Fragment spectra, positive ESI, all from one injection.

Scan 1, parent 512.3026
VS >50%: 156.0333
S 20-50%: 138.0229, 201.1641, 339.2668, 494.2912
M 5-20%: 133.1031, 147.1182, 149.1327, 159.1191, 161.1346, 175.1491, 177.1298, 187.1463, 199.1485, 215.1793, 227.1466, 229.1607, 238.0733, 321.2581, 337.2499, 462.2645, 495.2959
The ion is C27H46NO6S+. Likely class: Steroids and steroid derivatives. Retention 262 s.
Peaks: 138.0229: C3H8NO3S+; 147.1182: C11H15+; 149.1327: C11H17+; 156.0333: C3H10NO4S+; 175.1491: C13H19+; 199.1485: C15H19+; 201.1641: C15H21+; 215.1793: C16H23+; 227.1466: C13H23OS+; 229.1607: C16H21O+; 321.2581: C24H33+ (C3H13NO6S lost)

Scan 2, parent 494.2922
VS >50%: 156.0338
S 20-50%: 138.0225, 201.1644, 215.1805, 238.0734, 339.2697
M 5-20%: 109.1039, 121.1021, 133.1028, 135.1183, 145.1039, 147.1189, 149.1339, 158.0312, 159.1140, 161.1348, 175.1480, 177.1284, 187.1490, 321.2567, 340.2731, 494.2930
Likely formula C27H47NO7S ([M+H-2H2O]+, ion C27H44NO5S+). Likely class: Steroids and steroid derivatives. Retention 263 s.
Peaks: 121.1021: C9H13+; 138.0225: C3H8NO3S+; 149.1339: C11H17+; 156.0338: C3H10NO4S+; 175.1480: C13H19+; 177.1284: C12H17O+; 187.1490: C14H19+; 201.1644: C15H21+; 215.1805: C16H23+; 339.2697: C24H35O+ (C3H9NO4S lost); 494.2930: C27H44NO5S+ precursor
Structure candidates for C27H47NO7S [M+H-2H2O]+, most likely first: CC(CCC(=O)NC(CO)CS(=O)(=O)O)C1CCC2C3C(O)CC4CC(O)CCC4(C)C3CCC12C (in silico) (11%); CC(CCC(=O)NCC(O)CS(=O)(=O)O)C1CCC2C3C(O)CC4CC(O)CCC4(C)C3CCC12C (in silico) (8%); CC(CCC(=O)NC(CO)CS(=O)(=O)O)C1CCC2C3CCC4CC(O)CCC4(C)C3CC(O)C12C (4%); other (77%)

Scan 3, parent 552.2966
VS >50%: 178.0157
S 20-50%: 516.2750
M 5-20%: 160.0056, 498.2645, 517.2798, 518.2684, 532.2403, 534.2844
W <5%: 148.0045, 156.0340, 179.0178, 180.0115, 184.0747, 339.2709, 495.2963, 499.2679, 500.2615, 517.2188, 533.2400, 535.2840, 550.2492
Likely formula C27H47NO7S ([M+Na]+, ion C27H47NNaO7S+). Likely class: Steroids and steroid derivatives. Retention 266 s.
Peaks: 178.0157: C3H9NNaO4S+
Structure candidates for C27H47NO7S [M+Na]+, most likely first: CC(CCC(=O)NC(CO)CS(=O)(=O)O)C1CCC2C3CCC4CC(O)CCC4(C)C3CC(O)C12C (30%); CC(CCC(=O)NC(CO)CS(=O)(=O)O)C1CCC2C3C(O)CC4CC(O)CCC4(C)C3CCC12C (in silico) (11%); other (59%)

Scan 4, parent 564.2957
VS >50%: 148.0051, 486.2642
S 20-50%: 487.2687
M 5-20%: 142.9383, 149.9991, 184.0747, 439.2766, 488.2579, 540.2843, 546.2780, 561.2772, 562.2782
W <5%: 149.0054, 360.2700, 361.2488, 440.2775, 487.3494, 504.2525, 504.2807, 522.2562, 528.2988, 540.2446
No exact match. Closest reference: Taurodeoxycholic acid, CC(CCC(=O)NCCS(=O)(=O)O)C1CCC2C3CCC4CC(O)CCC4(C)C3CC(O)C12C ([M+Na]+ 522.2860), shifted by +42.0106 (+C2H2O). Formula C28H47NO7S, [M+Na]+. The formula is firmer than the structure. Retention 320 s.
Peaks: 148.0051: C2H7NNaO3S+; 149.9991: C5H5NNaOS+

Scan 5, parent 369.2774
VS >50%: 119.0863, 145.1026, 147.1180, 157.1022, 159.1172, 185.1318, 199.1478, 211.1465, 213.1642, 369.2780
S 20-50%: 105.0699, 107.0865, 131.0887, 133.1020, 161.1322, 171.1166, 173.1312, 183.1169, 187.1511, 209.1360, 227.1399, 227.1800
The ion is C25H37O2+. Likely class: Steroids and steroid derivatives. Retention 336 s.
Peaks: 105.0699: C8H9+; 107.0865: C8H11+; 119.0863: C9H11+; 133.1020: C10H13+; 145.1026: C11H13+; 147.1180: C11H15+; 157.1022: C12H13+; 159.1172: C12H15+; 161.1322: C12H17+; 171.1166: C13H15+ (C12H22O2 lost); 183.1169: C14H15+ (C11H22O2 lost); 199.1478: C15H19+ (C10H18O2 lost); 213.1642: C16H21+ (C9H16O2 lost); 227.1800: C17H23+ (C8H14O2 lost); 369.2780: C25H37O2+ precursor

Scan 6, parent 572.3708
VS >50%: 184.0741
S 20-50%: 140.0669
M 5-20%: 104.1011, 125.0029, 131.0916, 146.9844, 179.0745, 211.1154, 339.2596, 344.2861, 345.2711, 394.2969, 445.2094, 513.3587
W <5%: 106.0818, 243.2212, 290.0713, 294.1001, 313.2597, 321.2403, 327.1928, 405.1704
The ion is C30H55NO7P+. Likely class: Glycerophospholipids. Retention 369 s.
Peaks: 146.9844: C4H4O4P+; 184.0741: C5H15NO4P+; 327.1928: C14H32O6P+; 394.2969: C23H40NO4+ (C7H15O3P lost)

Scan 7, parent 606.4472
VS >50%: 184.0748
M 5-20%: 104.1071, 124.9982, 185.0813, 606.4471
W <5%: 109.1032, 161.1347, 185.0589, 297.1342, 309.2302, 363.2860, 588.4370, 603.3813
Fragments are those of a lysophosphatidylcholine. Mass fits LPC 24:1, C32H64NO7P, as [M+H]+. Retention 459 s.
Peaks: 104.1071: C5H14NO+; 184.0748: C5H15NO4P+; 185.0813: C9H13O4+; 606.4471: C32H65NO7P+ precursor

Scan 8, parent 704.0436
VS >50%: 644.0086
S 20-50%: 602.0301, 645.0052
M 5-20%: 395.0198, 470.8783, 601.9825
Ion C19H22ClF3N3O20+; neutral C19H21ClF3N3O20, RDBE 9; structure open. Retention 813 s.
Peaks: 601.9825: C15H15ClF2NO20+ (C4H7FN2 lost); 644.0086: C16H17ClF2N3O20+ (C3H5F lost); 645.0052: C17H17ClF3N2O19+ (C2H5NO lost)

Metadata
Source given for the study: animalia
MS platform: maXis
Preparation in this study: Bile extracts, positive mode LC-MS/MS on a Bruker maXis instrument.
Material: bile
Method: positive mode LC-MS/MS, maXis
Dataset: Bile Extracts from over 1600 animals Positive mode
Tags: Bile Acids, Animals, Bile Salts
